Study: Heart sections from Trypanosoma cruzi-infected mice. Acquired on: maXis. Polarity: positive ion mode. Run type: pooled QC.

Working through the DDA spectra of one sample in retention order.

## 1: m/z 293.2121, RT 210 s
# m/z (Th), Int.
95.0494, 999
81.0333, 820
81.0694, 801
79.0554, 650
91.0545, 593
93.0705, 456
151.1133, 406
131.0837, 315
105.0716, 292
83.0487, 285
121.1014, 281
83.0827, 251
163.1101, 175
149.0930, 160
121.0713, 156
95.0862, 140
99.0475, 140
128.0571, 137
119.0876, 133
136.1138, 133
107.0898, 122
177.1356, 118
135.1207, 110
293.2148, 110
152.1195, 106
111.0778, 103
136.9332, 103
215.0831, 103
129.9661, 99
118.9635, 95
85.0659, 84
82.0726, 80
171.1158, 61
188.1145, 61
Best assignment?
Ion formula C18H29O3+; adduct and structure open. Estimated probability 1.00.

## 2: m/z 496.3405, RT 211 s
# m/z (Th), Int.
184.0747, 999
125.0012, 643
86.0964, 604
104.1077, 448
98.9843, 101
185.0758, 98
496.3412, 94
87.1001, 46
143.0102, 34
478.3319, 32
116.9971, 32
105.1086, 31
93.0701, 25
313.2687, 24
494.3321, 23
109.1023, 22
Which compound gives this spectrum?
lysophosphatidylcholine; LPC 16:0; C24H50NO7P; [M+H]+.

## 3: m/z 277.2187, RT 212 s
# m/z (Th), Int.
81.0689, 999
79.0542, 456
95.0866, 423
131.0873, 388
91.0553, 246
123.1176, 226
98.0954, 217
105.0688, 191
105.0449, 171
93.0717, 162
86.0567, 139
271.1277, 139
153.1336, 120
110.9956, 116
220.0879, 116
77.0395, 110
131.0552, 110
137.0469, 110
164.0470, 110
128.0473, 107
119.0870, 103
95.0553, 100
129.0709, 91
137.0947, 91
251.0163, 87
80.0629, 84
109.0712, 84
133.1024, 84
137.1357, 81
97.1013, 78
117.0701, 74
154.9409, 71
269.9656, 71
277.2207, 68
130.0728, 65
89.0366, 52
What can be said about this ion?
Ion formula C18H29O2+; adduct and structure open. Estimated probability 0.97.
Structure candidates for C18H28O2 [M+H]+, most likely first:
Bolandiol, CC12CCC3C4CCC(O)C=C4CCC3C1CCC2O 0.11
19-Nor-5-androstenediol, CC12CCC3C4CCC(O)CC4=CCC3C1CCC2O 0.11
other 0.78

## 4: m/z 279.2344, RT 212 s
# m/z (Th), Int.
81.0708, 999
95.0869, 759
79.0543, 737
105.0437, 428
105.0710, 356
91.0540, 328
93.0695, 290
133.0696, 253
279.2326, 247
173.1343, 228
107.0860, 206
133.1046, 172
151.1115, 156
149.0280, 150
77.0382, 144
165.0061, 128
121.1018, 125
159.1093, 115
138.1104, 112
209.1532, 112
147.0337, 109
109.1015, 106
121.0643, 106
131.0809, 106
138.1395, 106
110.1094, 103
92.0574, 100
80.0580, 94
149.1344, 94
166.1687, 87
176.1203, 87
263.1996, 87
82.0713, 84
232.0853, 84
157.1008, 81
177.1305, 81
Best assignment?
Ion formula C18H31O2+; adduct and structure open. Estimated probability 1.00.

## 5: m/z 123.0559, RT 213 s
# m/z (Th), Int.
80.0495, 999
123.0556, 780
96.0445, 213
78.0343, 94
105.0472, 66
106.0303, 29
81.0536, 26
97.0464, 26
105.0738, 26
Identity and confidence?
Best structure, with high confidence: Nicotinamide, NC(=O)c1cccnc1 (C6H6N2O, [M+H]+). Class: Pyridines and derivatives. Estimated probability 0.91.
Structure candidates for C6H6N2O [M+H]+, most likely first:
Nicotinamide, NC(=O)c1cccnc1 0.91
other 0.09

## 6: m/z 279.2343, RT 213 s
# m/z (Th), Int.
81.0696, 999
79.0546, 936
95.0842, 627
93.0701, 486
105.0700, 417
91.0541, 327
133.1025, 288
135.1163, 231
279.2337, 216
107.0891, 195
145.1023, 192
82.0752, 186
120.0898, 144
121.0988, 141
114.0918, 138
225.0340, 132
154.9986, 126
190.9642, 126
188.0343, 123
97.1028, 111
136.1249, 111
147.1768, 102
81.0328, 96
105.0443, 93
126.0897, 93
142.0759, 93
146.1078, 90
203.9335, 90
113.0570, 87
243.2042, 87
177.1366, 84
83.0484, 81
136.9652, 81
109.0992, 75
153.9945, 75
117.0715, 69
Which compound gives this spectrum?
Ion formula C18H31O2+; adduct and structure open. Estimated probability 1.00.

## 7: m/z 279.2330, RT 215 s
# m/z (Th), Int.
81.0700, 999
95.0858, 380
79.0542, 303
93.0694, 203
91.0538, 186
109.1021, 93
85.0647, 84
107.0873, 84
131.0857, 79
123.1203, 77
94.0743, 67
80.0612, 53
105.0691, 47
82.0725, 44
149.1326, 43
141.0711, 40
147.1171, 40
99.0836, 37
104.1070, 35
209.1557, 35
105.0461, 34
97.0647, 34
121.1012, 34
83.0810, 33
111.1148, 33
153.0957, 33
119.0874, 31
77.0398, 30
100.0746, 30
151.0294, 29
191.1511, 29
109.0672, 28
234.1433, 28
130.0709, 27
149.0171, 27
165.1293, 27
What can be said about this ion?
Ion formula C18H31O2+; adduct and structure open. Estimated probability 1.00.

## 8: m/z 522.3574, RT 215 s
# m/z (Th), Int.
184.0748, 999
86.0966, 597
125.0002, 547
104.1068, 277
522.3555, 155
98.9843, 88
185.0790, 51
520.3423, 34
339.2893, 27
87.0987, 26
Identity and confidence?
lysophosphatidylcholine; LPC 18:1; C26H52NO7P; [M+H]+.

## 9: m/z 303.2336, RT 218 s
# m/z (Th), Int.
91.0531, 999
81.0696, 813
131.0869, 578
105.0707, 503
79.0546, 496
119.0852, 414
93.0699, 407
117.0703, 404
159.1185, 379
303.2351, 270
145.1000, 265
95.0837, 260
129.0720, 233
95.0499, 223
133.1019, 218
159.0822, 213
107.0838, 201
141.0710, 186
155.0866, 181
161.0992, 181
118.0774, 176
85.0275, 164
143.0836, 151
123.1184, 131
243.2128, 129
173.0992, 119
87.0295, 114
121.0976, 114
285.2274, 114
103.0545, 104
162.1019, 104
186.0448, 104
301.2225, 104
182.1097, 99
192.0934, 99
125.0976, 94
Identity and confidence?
Ion formula C20H31O2+; adduct and structure open. Estimated probability 1.00.

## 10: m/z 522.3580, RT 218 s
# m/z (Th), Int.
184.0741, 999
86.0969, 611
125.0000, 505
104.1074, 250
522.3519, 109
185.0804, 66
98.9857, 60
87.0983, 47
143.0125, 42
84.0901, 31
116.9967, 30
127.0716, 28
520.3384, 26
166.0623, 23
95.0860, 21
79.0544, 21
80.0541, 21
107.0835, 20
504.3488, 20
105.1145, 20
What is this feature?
Level 3: LPC 18:1 | C26H52NO7P | [M+H]+. Double-bond position and branching are not determined.

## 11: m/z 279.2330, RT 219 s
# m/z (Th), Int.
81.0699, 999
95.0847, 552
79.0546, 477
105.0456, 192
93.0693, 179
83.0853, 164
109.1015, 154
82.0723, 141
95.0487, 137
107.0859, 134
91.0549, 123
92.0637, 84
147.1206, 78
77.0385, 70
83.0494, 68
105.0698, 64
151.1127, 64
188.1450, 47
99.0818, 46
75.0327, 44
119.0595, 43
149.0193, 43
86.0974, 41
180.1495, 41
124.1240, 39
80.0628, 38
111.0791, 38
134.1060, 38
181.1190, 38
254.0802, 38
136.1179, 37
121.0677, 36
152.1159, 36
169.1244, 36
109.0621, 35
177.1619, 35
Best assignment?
Ion formula C18H31O2+; adduct and structure open. Estimated probability 1.00.

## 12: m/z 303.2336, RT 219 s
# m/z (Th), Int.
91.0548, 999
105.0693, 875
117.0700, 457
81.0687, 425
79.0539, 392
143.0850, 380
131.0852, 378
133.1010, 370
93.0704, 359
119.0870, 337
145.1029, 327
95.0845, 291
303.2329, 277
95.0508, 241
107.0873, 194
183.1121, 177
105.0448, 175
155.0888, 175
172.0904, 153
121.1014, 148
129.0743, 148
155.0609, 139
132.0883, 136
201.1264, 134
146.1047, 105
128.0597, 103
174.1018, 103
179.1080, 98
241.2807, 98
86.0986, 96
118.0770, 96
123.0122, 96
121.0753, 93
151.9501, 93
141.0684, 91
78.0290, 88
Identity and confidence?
Ion formula C20H31O2+; adduct and structure open. Estimated probability 1.00.

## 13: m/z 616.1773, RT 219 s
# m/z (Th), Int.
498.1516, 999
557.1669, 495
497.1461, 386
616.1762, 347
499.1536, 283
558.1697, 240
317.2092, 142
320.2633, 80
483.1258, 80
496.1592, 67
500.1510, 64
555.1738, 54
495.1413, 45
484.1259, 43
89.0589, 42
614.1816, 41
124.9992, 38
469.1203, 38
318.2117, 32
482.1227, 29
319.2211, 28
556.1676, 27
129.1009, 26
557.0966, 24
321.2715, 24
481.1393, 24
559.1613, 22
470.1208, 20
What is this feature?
No annotation.

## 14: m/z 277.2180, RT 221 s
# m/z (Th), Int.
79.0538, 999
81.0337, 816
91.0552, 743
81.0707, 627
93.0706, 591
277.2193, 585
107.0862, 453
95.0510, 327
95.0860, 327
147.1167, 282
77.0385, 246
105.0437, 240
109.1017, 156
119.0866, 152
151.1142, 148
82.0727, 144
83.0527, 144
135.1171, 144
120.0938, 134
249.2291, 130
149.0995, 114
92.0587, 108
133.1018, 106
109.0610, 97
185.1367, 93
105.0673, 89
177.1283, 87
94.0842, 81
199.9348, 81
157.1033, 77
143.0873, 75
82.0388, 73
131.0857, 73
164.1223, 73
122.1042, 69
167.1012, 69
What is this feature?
Ion formula C18H29O2+; adduct and structure open. Estimated probability 1.00.

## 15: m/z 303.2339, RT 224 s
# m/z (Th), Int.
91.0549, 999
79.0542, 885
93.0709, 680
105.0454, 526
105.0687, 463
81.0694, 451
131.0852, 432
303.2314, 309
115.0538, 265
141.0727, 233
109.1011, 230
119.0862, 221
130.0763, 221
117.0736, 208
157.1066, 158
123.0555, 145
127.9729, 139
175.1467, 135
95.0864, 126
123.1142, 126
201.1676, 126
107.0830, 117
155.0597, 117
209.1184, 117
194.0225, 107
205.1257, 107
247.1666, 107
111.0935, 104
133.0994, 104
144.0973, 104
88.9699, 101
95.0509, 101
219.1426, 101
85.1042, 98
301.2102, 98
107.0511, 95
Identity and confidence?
Ion formula C20H31O2+; adduct and structure open. Estimated probability 1.00.
Structure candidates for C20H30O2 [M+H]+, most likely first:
Methyl-1-testosterone, CC12C=CC(=O)CC1CCC1C2CCC2(C)C1CCC2(C)O 0.04
Norethandrolone, CCC1(O)CCC2C3CCC4=CC(=O)CCC4C3CCC21C 0.04
other 0.92

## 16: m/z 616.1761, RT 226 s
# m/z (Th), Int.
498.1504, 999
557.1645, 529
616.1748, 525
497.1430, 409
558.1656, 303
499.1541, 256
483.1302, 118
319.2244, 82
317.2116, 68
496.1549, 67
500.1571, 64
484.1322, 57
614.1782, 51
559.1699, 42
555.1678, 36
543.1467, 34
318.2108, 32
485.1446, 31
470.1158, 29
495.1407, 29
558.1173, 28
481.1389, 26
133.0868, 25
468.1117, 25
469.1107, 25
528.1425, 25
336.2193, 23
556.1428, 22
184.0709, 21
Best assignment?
Unknown.

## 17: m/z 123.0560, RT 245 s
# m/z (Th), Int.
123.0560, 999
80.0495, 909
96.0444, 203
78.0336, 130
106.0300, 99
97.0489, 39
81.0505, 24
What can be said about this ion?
Best structure, with high confidence: Nicotinamide, NC(=O)c1cccnc1 (C6H6N2O, [M+H]+). Class: Pyridines and derivatives. Estimated probability 0.91.
Structure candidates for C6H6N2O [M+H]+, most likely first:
Nicotinamide, NC(=O)c1cccnc1 0.91
other 0.09

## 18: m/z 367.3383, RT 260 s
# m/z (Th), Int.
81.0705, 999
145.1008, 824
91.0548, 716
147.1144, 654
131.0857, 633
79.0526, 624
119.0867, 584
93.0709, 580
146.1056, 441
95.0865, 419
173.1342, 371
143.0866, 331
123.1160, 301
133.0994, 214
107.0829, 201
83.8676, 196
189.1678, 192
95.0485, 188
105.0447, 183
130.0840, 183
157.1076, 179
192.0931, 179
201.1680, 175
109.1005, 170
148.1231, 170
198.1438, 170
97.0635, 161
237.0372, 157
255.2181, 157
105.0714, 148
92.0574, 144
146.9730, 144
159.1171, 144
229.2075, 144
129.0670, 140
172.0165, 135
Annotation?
Ion formula C27H43+; adduct and structure open. Estimated probability 0.92.
Structure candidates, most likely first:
cholest-5-ene-3beta,24-diol, CC(C)C(O)CCC(C)C1CCC2C3CC=C4CC(O)CCC4(C)C3CCC12C as [M+H-2H2O]+ 0.07
CC(C)=CCCC(C)C1CCC2C3CC=C4C=CCCC4(C)C3CCC12C as [M+H]+ 0.06
4beta-hydroxy-cholesterol (LMST01010014), CC(C)CCCC(C)C1CCC2C3CC=C4C(O)C(O)CCC4(C)C3CCC12C as [M+H-2H2O]+ 0.05
CC(C)=CC(C)C1CC=C2C3=C(CCC21C)C1(C)CCCC(C)(C)C1CC3 as [M+H]+ 0.03
other 0.79
